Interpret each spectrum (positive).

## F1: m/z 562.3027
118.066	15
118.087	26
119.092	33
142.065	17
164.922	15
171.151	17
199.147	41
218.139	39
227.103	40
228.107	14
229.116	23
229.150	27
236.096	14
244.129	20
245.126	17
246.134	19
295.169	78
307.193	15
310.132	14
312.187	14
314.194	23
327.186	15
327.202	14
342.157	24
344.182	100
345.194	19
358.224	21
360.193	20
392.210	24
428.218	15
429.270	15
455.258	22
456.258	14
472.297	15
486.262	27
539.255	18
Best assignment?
Not annotated. tR 4.7 min.

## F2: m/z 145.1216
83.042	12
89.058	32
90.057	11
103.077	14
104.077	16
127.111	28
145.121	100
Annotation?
C8H17O2+; most likely C8H16O2 as [M+H]+. No structure assigned. (p = 0.94). tR 4.6 min.
Fragment ions: 145.121: precursor | 127.111: C8H15O+ (loss of H2O) | 103.077: C5H11O2+ (loss of C3H6)
Possible structures for C8H16O2 [M+H]+ (probability): octanoate, CCCCCCCC(=O)O, p=0.43 | Methyl heptanoate, CCCCCCC(=O)OC, p=0.09 | Valproic acid, CCCC(CCC)C(=O)O, p=0.07 | 5-Methylheptanoic acid, CCC(C)CCCC(=O)O, p=0.07 | 6-Methylheptanoic acid, CC(C)CCCCC(=O)O, p=0.07 | none of these, p=0.27

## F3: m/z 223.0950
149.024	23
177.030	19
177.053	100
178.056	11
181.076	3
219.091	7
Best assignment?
Diethyl phthalate, CCOC(=O)c1ccccc1C(=O)OCC; C12H14O4, [M+H]+. No standard was run. (p = 0.93). tR 4.7 min.
Fragment ions: 177.053: C10H9O3+ (loss of C2H6O) | 149.024: C8H5O3+ (loss of C4H10O)
Possible structures for C12H14O4 [M+H]+ (probability): Diethyl phthalate, CCOC(=O)c1ccccc1C(=O)OCC, p=0.93 | none of these, p=0.07

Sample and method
Sample origin: Staphylococcus epidermidis
Mass spectrometer: maXis
Medium: Tryptic Soy Broth
Setting: healthy human skin isolate
Extract: methanol
Material: bacterial culture supernatant extract
Data set: Staphylococcus healthy skin isolates
